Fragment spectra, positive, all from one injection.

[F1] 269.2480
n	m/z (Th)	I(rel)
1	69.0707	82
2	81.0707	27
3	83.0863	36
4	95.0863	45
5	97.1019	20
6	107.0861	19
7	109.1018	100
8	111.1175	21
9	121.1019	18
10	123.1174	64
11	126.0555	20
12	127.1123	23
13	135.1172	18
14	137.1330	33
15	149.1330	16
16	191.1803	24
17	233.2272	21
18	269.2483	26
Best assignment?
Ion C17H33O2+, likely [M+H]+ of C17H32O2; structure open. It comes off at 1403 s.
Chance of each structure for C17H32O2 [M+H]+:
  CC(O)CC1C(C)(O)CCC2C(C)(C)CCCC21C 0.16
  other 0.84
Fragment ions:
  269.2483: C17H33O2+ precursor
  233.2272: C17H29+
  191.1803: C14H23+
  137.1330: C10H17+
  135.1172: C10H15+
  127.1123: C8H15O+
  123.1174: C9H15+
  121.1019: C9H13+
  111.1175: C8H15+
  109.1018: C8H13+
  107.0861: C8H11+
  97.1019: C7H13+
  95.0863: C7H11+
  83.0863: C6H11+
  81.0707: C6H9+
  69.0707: C5H9+

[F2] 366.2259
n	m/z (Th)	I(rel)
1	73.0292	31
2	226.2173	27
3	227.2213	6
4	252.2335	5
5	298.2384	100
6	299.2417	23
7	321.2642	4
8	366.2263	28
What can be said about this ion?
The ion is C18H33NNaO5+. Another ion of the same compound would help confirm this. It comes off at 1403 s.
Fragment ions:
  366.2263: C18H33NNaO5+ precursor
  298.2384: C17H32NO3+
  252.2335: C16H30NO+
  226.2173: C14H28NO+
  73.0292: C3H5O2+

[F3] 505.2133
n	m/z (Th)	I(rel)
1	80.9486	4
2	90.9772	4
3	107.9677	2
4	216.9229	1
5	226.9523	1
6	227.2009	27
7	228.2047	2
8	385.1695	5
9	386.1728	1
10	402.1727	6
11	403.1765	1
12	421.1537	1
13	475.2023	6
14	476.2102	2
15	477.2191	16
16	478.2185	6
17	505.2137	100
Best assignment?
No confident match or formula. It comes off at 1403 s.

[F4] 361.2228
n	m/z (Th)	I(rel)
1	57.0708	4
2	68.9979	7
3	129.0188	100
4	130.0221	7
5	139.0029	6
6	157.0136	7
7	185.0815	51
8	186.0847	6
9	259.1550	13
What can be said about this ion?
[M+H]+ of Tributyl citrate (C18H32O7); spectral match. CCCCOC(=O)CC(O)(CC(=O)OCCCC)C(=O)OCCCC A positional isomer or stereoisomer could give the same spectrum. Belongs to Organic acids and derivatives > Carboxylic acids and derivatives. It comes off at 1406 s.
Fragment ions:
  185.0815: C9H13O4+
  157.0136: C6H5O5+
  129.0188: C5H5O4+
  68.9979: C3HO2+
  57.0708: C4H9+ (piece *CCCC)

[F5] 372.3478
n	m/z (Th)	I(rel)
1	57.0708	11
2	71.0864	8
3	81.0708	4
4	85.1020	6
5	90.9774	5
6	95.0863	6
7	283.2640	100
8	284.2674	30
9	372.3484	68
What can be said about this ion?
The ion is C22H46NO3+. It comes off at 1407 s.
Fragment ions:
  372.3484: C22H46NO3+ precursor
  283.2640: C18H35O2+
  95.0863: C7H11+
  85.1020: C6H13+
  81.0708: C6H9+
  71.0864: C5H11+
  57.0708: C4H9+

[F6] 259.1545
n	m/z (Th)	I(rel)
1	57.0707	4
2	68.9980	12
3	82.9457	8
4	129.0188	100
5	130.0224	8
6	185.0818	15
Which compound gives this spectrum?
Ion C13H23O5+, likely [M+H]+ of C13H22O5; structure open. It comes off at 1407 s.
Chance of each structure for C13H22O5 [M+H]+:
  dibutyl 3-oxopentanedioate, CCCCOC(=O)CC(=O)CC(=O)OCCCC 0.08
  dibutyl 2-acetylpropanedioate, CCCCOC(=O)C(C(C)=O)C(=O)OCCCC 0.08
  other 0.84
Fragment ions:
  185.0818: C9H13O4+
  129.0188: C5H5O4+
  68.9980: C3HO2+
  57.0707: C4H9+

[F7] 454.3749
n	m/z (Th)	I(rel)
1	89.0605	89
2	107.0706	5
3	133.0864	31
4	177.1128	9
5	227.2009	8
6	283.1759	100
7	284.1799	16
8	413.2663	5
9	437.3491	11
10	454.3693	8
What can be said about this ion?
Ion C23H52NO7+, likely [M+NH4]+ of C23H48O7; structure open. Class: Organooxygen compounds. It comes off at 1407 s.
Chance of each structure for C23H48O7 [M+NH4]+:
  CCCCCCCCCCCOCCOCCOCCOCCOCCOCCO 0.13
  CCCCCCCCCC(C)OCCOCCOCCOCCOCCOCCO (in silico) 0.11
  CCCCCCC(CCCC)OCCOCCOCCOCCOCCOCCO 0.03
  CCCCCCCCC(CC)OCCOCCOCCOCCOCCOCCO (in silico) 0.03
  other 0.70
Fragment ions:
  437.3491: C23H49O7+
  283.1759: C12H27O7+
  227.2009: C14H27O2+
  177.1128: C8H17O4+
  133.0864: C6H13O3+
  107.0706: C4H11O3+
  89.0605: C4H9O2+

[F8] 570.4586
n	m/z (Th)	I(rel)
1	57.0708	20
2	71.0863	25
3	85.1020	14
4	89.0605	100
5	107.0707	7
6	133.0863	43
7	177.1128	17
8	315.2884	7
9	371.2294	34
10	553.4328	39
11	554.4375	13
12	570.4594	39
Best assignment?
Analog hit: Polidocanol | CCCCCCCCCCCCOCCOCCOCCOCCOCCOCCOCCOCCOCCO | [M+NH4]+ | delta -30.0106 | -CH2O. Formula C29H60O9, [M+NH4]+. The link is tentative. It comes off at 1409 s.
Fragment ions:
  570.4594: C29H64NO9+ precursor
  553.4328: C29H61O9+
  177.1128: C8H17O4+
  133.0863: C6H13O3+
  107.0707: C4H11O3+
  89.0605: C4H9O2+
  85.1020: C6H13+
  71.0863: C5H11+
  57.0708: C4H9+

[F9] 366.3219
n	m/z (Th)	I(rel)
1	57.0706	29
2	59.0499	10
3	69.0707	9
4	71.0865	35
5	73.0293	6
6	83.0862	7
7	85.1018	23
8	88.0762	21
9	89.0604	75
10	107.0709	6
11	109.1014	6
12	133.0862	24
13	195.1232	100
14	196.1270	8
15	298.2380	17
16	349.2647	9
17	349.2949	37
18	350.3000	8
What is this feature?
The ion is C19H44NO5+. Class: Organooxygen compounds. It comes off at 1409 s.
Fragment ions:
  195.1232: C8H19O5+
  109.1014: C8H13+
  107.0709: C4H11O3+
  85.1018: C6H13+
  83.0862: C6H11+
  73.0293: C3H5O2+
  71.0865: C5H11+
  69.0707: C5H9+
  59.0499: C3H7O+
  57.0706: C4H9+

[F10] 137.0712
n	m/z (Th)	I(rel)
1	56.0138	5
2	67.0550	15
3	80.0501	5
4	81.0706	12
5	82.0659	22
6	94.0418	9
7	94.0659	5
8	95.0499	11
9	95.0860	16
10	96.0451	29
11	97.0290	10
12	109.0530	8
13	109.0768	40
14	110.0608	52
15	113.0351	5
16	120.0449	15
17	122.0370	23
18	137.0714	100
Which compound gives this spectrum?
The ion is C7H9N2O+. May be an in-source fragment. It comes off at 1409 s.
Fragment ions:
  137.0714: C7H9N2O+ precursor
  120.0449: C7H6NO+
  110.0608: C6H8NO+
  109.0768: C6H9N2+
  109.0530: C6H7NO+•
  96.0451: C5H6NO+
  95.0499: C6H7O+
  94.0659: C6H8N+
  94.0418: C6H6O+•
  82.0659: C5H8N+
  81.0706: C6H9+
  80.0501: C5H6N+
  67.0550: C5H7+
  56.0138: C2H2NO+

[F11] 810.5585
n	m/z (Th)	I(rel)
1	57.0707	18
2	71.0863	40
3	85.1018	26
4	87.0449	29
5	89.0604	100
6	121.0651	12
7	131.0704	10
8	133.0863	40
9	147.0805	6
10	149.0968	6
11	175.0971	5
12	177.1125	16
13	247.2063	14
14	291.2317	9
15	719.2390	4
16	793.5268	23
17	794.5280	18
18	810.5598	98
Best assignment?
Ion C41H80NO14+, likely [M+NH4]+ of C41H76O14; structure open. Class: Phenol ethers. It comes off at 1417 s.
Chance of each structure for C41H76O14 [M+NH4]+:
  CCCCCCCCCc1ccc(OCCOCCOCCOCCOCCOCCOCCOCCOCCOCCOCCOCCOCCO)cc1 0.46
  CCCCCCC(C)(C)c1ccc(OCCOCCOCCOCCOCCOCCOCCOCCOCCOCCOCCOCCOCCO)cc1 0.07
  CCC(C)CCC(CC)c1ccc(OCCOCCOCCOCCOCCOCCOCCOCCOCCOCCOCCOCCOCCO)cc1 0.05
  CCCCCC(C)(CC)c1ccc(OCCOCCOCCOCCOCCOCCOCCOCCOCCOCCOCCOCCOCCO)cc1 0.04
  other 0.38
Fragment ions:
  810.5598: C41H80NO14+ precursor
  794.5280: C40H76NO14+
  247.2063: C17H27O+
  177.1125: C8H17O4+
  175.0971: C8H15O4+
  149.0968: C10H13O+
  147.0805: C10H11O+
  133.0863: C6H13O3+
  131.0704: C6H11O3+
  121.0651: C8H9O+
  89.0604: C4H9O2+
  87.0449: C4H7O2+
  85.1018: C6H13+
  71.0863: C5H11+
  57.0707: C4H9+

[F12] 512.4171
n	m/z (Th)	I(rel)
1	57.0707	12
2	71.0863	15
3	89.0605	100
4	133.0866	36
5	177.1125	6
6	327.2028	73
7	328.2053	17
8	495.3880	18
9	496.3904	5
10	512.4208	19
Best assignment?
Ion C26H58NO8+, likely [M+NH4]+ of C26H54O8; structure open. Class: Organooxygen compounds. It comes off at 1418 s.
Chance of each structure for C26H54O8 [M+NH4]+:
  Dodecylheptaglycol, CCCCCCCCCCCCOCCOCCOCCOCCOCCOCCOCCO 0.30
  CCCCCCCCCCC(C)OCCOCCOCCOCCOCCOCCOCCO (in silico) 0.05
  other 0.65
Fragment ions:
  512.4208: C26H58NO8+ precursor
  327.2028: C14H31O8+
  177.1125: C8H17O4+
  133.0866: C6H13O3+
  89.0605: C4H9O2+
  71.0863: C5H11+
  57.0707: C4H9+

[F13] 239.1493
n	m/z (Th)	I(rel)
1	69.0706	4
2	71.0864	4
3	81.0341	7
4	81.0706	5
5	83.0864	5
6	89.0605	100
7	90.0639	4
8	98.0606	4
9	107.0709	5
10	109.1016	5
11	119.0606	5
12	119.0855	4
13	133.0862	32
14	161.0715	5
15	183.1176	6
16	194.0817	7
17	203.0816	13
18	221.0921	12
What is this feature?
Ion C10H23O6+, likely [M+H]+ of C10H22O6; structure open. It comes off at 1419 s.
Chance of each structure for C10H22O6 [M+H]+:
  pentaethylene glycol, OCCOCCOCCOCCOCCO 0.43
  other 0.57
Fragment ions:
  133.0862: C6H13O3+
  119.0855: C9H11+
  109.1016: C8H13+
  107.0709: C4H11O3+
  89.0605: C4H9O2+
  83.0864: C6H11+
  81.0706: C6H9+
  81.0341: C5H5O+
  71.0864: C5H11+
  69.0706: C5H9+

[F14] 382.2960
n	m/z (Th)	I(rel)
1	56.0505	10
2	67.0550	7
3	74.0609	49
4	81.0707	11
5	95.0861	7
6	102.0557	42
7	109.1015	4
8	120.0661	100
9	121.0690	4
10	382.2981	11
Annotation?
The ion is C22H40NO4+. It comes off at 1419 s.
Fragment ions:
  382.2981: C22H40NO4+ precursor
  120.0661: C4H10NO3+
  109.1015: C8H13+
  102.0557: C4H8NO2+
  95.0861: C7H11+
  81.0707: C6H9+
  74.0609: C3H8NO+
  67.0550: C5H7+
  56.0505: C3H6N+

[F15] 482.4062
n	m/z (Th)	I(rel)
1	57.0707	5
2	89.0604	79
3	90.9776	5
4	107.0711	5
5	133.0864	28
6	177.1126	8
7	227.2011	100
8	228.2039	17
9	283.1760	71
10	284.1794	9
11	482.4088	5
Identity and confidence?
Ion C25H56NO7+, likely [M+NH4]+ of C25H52O7; structure open. It comes off at 1422 s.
Chance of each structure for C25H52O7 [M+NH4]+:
  CCCCCCCCCCCCCOCCOCCOCCOCCOCCOCCO 0.46
  CC(C)CCCCCCCCCCOCCOCCOCCOCCOCCOCCO 0.04
  other 0.50
Fragment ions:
  482.4088: C25H56NO7+ precursor
  283.1760: C12H27O7+
  227.2011: C14H27O2+
  107.0711: C4H11O3+
  57.0707: C4H9+

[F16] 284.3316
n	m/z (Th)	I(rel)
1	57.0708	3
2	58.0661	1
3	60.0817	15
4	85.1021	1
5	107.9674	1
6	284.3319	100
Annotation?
Ion C19H42N+, likely [M]+ of C19H42N; structure open. Class: Organonitrogen compounds. It comes off at 1423 s.
Chance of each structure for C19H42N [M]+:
  cetrimonium, CCCCCCCCCCCCCCCC[N+](C)(C)C 0.30
  trimethyl(4,8,12-trimethyltridecyl)azanium, CC(C)CCCC(C)CCCC(C)CCC[N+](C)(C)C 0.07
  other 0.63
Fragment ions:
  284.3319: C19H42N+ precursor
  85.1021: C6H13+
  60.0817: C3H10N+
  58.0661: C3H8N+
  57.0708: C4H9+

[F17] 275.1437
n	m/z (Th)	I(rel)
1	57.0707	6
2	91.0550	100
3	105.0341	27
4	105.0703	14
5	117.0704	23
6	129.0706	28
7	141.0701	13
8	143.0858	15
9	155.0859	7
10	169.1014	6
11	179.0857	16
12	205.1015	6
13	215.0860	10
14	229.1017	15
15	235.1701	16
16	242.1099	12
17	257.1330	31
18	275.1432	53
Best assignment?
The ion is C20H19O+. It comes off at 1423 s.
Fragment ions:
  275.1432: C20H19O+ precursor
  257.1330: C20H17+
  242.1099: C19H14+•
  229.1017: C18H13+
  215.0860: C17H11+
  205.1015: C16H13+
  179.0857: C14H11+
  169.1014: C13H13+
  155.0859: C12H11+
  143.0858: C11H11+
  141.0701: C11H9+
  129.0706: C10H9+
  117.0704: C9H9+
  105.0703: C8H9+
  105.0341: C7H5O+
  91.0550: C7H7+
  57.0707: C4H9+

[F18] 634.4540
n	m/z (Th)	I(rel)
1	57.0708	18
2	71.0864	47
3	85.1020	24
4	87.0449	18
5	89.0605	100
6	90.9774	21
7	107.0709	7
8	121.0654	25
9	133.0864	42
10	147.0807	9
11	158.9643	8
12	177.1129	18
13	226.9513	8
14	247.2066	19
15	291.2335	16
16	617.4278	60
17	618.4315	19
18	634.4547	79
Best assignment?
[M+NH4]+ of Nonoxynol-9 (C33H60O10); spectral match. O(CCOCCOCCO)CCOCCOCCOCCOCCOCCOc1ccc(CCCCCCCCC)cc1. (Benzenoids > Phenol ethers). It comes off at 1424 s.
Fragment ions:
  634.4547: C33H64NO10+ precursor
  617.4278: C33H61O10+
  291.2335: C19H31O2+ (piece *CCOCCOc1ccc(CCCCCCCCC)cc1)
  247.2066: C17H27O+ (piece *CCOc1ccc(CCCCCCCCC)cc1)
  177.1129: C8H17O4+ (piece *CCOCCOCCOCCO)
  147.0807: C10H11O+
  133.0864: C6H13O3+ (piece *CCOCCOCCO)
  121.0654: C8H9O+
  107.0709: C4H11O3+ (piece *OCCOCCO)
  89.0605: C4H9O2+ (piece *CCOCCO)
  87.0449: C4H7O2+
  85.1020: C6H13+ (piece *CCCCCC)
  71.0864: C5H11+ (piece *CCCCC)
  57.0708: C4H9+ (piece *CCCC)

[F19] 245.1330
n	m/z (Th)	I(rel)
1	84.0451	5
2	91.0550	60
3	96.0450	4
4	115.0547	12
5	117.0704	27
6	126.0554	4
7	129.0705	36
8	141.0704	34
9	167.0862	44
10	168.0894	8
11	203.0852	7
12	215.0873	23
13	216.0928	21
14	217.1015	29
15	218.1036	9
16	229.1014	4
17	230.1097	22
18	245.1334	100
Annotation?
The ion is C19H17+. It comes off at 1424 s.
Fragment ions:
  245.1334: C19H17+ precursor
  230.1097: C18H14+•
  229.1014: C18H13+
  217.1015: C17H13+
  215.0873: C17H11+
  167.0862: C13H11+
  141.0704: C11H9+
  129.0705: C10H9+
  117.0704: C9H9+
  115.0547: C9H7+
  91.0550: C7H7+

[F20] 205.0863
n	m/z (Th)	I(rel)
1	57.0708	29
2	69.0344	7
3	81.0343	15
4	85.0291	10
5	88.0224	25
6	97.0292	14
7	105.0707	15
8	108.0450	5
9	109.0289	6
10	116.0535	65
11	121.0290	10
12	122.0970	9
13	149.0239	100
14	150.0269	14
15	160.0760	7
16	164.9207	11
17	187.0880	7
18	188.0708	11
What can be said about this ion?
The ion is C12H13O3+. It comes off at 1426 s.
Fragment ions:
  149.0239: C8H5O3+
  121.0290: C7H5O2+
  109.0289: C6H5O2+
  105.0707: C8H9+
  97.0292: C5H5O2+
  85.0291: C4H5O2+
  81.0343: C5H5O+
  69.0344: C4H5O+
  57.0708: C4H9+

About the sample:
Organism or sample type: Cyrtopodium glutiniferum
MS platform: Q Exactive Plus
Preparation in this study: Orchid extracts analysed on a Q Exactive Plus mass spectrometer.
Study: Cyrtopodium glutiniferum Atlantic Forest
